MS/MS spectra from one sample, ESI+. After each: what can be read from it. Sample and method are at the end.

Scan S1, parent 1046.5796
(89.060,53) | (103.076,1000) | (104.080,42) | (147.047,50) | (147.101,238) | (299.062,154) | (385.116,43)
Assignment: No annotation. Retention time: 8.8 min.

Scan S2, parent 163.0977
(80.037,38) | (81.045,351) = C4H5N2+ | (82.053,286) | (83.061,109) = C4H7N2+ | (95.061,163) = C5H7N2+ | (97.076,108) = C5H9N2+ | (98.072,49) = C4H8N3+ | (107.061,55) = C6H7N2+ | (109.076,46) = C6H9N2+ | (110.072,49) = C5H8N3+
(113.964,63) | (120.056,61) = C6H6N3+ | (121.064,71) | (121.076,103) = C7H9N2+ | (122.071,805) = C6H8N3+ | (123.067,58) = C5H7N4+ | (123.079,321) = C6H9N3+• | (123.092,53) = C7H11N2+ | (124.087,86) = C6H10N3+ | (131.974,44)
(136.087,354) = C7H10N3+ | (140.082,117) | (146.071,62) = C8H8N3+ | (148.087,64) | (163.098,1000) = C8H11N4+ precursor
Assignment: Composition C8H11N4+; not identified further. Estimated probability 1.00. Retention time: 9.9 min.

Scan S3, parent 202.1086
(79.030,43) = C4H3N2+ | (93.045,63) = C5H5N2+ | (95.061,58) = C5H7N2+ | (107.061,43) = C6H7N2+ | (119.061,43) = C7H7N2+ | (120.056,182) = C6H6N3+ | (121.064,59) | (122.072,67) = C6H8N3+ | (134.071,105) = C7H8N3+ | (135.066,83) = C6H7N4+
(136.087,68) = C7H10N3+ | (160.087,44) = C9H10N3+ | (161.082,1000) = C8H9N4+ | (162.078,51) = C7H8N5+ | (162.088,125) | (163.098,63) = C8H11N4+ | (175.098,100) = C9H11N4+ | (179.093,125) | (202.109,392) = C10H12N5+ precursor
Assignment: Composition C10H12N5+; not identified further. Estimated probability 0.99. Retention time: 9.9 min.

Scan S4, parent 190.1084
(80.050,184) = C5H6N+ | (81.045,76) = C4H5N2+ | (83.061,71) = C4H7N2+ | (95.061,73) = C5H7N2+ | (97.076,42) = C5H9N2+ | (107.061,191) = C6H7N2+ | (108.056,176) = C5H6N3+ | (109.076,102) = C6H9N2+ | (110.072,205) = C5H8N3+ | (111.079,110)
(112.087,45) = C5H10N3+ | (122.071,153) = C6H8N3+ | (124.087,169) = C6H10N3+ | (132.056,49) = C7H6N3+ | (134.071,68) = C7H8N3+ | (136.087,74) = C7H10N3+ | (147.066,46) = C7H7N4+ | (148.087,294) = C8H10N3+ | (149.082,1000) = C7H9N4+ | (150.089,190)
(150.102,99) = C8H12N3+ | (151.097,90) = C7H11N4+ | (163.098,148) = C8H11N4+ | (173.082,156) = C9H9N4+ | (175.098,69) | (190.108,505) = C9H12N5+ precursor
Assignment: Composition C9H12N5+; not identified further. Estimated probability 0.97. Retention time: 10.0 min.

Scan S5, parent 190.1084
(80.050,180) = C5H6N+ | (81.045,74) = C4H5N2+ | (83.061,57) = C4H7N2+ | (95.061,66) = C5H7N2+ | (97.076,42) = C5H9N2+ | (107.061,188) = C6H7N2+ | (108.056,173) = C5H6N3+ | (109.076,116) = C6H9N2+ | (110.072,221) = C5H8N3+ | (111.079,116)
(112.087,46) = C5H10N3+ | (121.076,41) = C7H9N2+ | (122.071,162) = C6H8N3+ | (124.087,166) = C6H10N3+ | (132.056,52) = C7H6N3+ | (134.071,73) = C7H8N3+ | (136.087,69) = C7H10N3+ | (147.066,46) = C7H7N4+ | (148.087,322) = C8H10N3+ | (149.082,1000) = C7H9N4+
(150.089,190) = C7H10N4+• | (150.102,102) = C8H12N3+ | (151.097,86) = C7H11N4+ | (163.098,159) = C8H11N4+ | (173.082,153) = C9H9N4+ | (174.101,41) | (175.098,64) | (190.108,514) = C9H12N5+ precursor
Assignment: Composition C9H12N5+; not identified further. Estimated probability 0.97. Retention time: 10.4 min.

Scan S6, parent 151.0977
(82.066,61) = C5H8N+ | (83.061,141) = C4H7N2+ | (84.056,59) = C3H6N3+ | (85.077,59) = C4H9N2+ | (88.005,42) | (93.045,52) = C5H5N2+ | (95.061,102) = C5H7N2+ | (97.076,98) = C5H9N2+ | (107.061,50) = C6H7N2+ | (109.076,221) = C6H9N2+
(110.072,699) = C5H8N3+ | (111.056,41) | (111.079,1000) | (111.091,159) = C6H11N2+ | (112.088,251) = C5H10N3+ | (122.071,91) = C6H8N3+ | (124.087,229) = C6H10N3+ | (134.071,146) = C7H8N3+ | (135.092,71) | (136.087,95)
(151.098,959) = C7H11N4+ precursor
Assignment: Composition C7H11N4+; not identified further. Estimated probability 0.99. Retention time: 10.5 min.

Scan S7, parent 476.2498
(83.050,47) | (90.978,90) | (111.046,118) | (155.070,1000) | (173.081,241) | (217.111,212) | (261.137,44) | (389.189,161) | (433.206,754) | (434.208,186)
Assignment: No confident match or formula. Retention time: 10.7 min.

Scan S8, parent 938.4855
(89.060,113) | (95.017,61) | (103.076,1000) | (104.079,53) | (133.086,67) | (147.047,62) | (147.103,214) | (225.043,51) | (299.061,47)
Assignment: No confident match or formula. Retention time: 10.7 min.

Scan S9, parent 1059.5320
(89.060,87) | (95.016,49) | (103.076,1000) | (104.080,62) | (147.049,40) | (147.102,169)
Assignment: Not annotated. Retention time: 10.7 min.

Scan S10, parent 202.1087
(79.030,41) = C4H3N2+ | (93.045,62) = C5H5N2+ | (95.061,59) = C5H7N2+ | (119.061,42) = C7H7N2+ | (120.056,170) = C6H6N3+ | (121.064,57) | (122.072,56) = C6H8N3+ | (134.071,102) = C7H8N3+ | (135.066,73) = C6H7N4+ | (136.087,59) = C7H10N3+
(160.087,44) = C9H10N3+ | (161.082,1000) = C8H9N4+ | (162.077,50) = C7H8N5+ | (162.088,110) | (163.097,61) = C8H11N4+ | (175.098,80) = C9H11N4+ | (179.093,117) | (202.109,324) = C10H12N5+ precursor
Assignment: Composition C10H12N5+; not identified further. Estimated probability 0.99. Retention time: 10.7 min.

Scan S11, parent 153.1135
(83.061,72) = C4H7N2+ | (85.077,151) = C4H9N2+ | (95.061,231) = C5H7N2+ | (97.076,86) = C5H9N2+ | (109.076,102) = C6H9N2+ | (110.072,353) = C5H8N3+ | (111.080,360) | (111.092,387) = C6H11N2+ | (112.087,1000) = C5H10N3+ | (113.091,51)
(113.108,71) = C6H13N2+ | (114.103,59) = C5H12N3+ | (124.087,40) = C6H10N3+ | (126.103,40) = C6H12N3+ | (136.087,311) = C7H10N3+ | (153.113,645) = C7H13N4+ precursor
Assignment: Composition C7H13N4+; not identified further. Estimated probability 1.00. Retention time: 10.8 min.

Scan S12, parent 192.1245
(81.046,62) = C4H5N2+ | (83.061,119) = C4H7N2+ | (85.077,83) = C4H9N2+ | (95.062,95) = C5H7N2+ | (97.077,93) = C5H9N2+ | (108.057,107) = C5H6N3+ | (109.078,267) | (110.072,511) = C5H8N3+ | (111.080,172) | (111.093,233) = C6H11N2+
(112.087,208) = C5H10N3+ | (122.071,121) = C6H8N3+ | (124.087,153) = C6H10N3+ | (125.082,155) = C5H9N4+ | (126.066,99) | (133.066,108) | (133.078,156) | (134.073,187) = C7H8N3+ | (135.044,463) | (135.094,99)
(136.089,257) | (137.084,60) = C6H9N4+ | (138.103,109) = C7H12N3+ | (148.087,109) = C8H10N3+ | (149.084,514) | (150.090,64) | (150.105,331) | (151.098,581) = C7H11N4+ | (152.107,146) = C7H12N4+• | (152.120,82)
(153.116,202) | (165.116,88) | (175.100,220) | (176.121,63) | (177.114,81) | (192.124,1000) = C9H14N5+ precursor
Assignment: Composition C9H14N5+; not identified further. Estimated probability 0.96. Retention time: 10.9 min.

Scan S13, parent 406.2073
(111.045,73) = C6H7O2+ | (155.070,907) | (156.076,101) | (173.083,367) = C11H11NO+• | (217.110,164) = C13H15NO2+• | (338.807,43) | (345.159,61) | (389.180,1000) = C18H29O9+ | (390.191,182) = C18H30O9+•
Assignment: Composition C18H32NO9+; not identified further. Likely class: Carboxylic acids and derivatives. Estimated probability 0.99. Retention time: 11.3 min.

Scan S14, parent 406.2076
(81.062,46) | (111.046,67) = C6H7O2+ | (118.156,50) | (131.149,48) | (155.070,883) | (173.084,302) = C11H11NO+• | (217.110,64) | (386.753,64) | (389.181,1000) = C18H29O9+ | (390.191,298) = C18H30O9+•
(401.014,59) | (401.073,58)
Assignment: Composition C18H32NO9+; not identified further. Likely class: Carboxylic acids and derivatives. Estimated probability 0.99. Retention time: 11.9 min.

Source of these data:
Sample origin: Homo sapiens
Mass spectrometer: Q Exactive
Study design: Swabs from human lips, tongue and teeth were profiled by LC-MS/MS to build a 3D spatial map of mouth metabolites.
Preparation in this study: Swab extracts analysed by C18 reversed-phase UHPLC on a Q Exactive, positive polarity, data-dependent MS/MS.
Material: mouth swab
Method: C18 RP-UHPLC, Q Exactive, positive mode
Study: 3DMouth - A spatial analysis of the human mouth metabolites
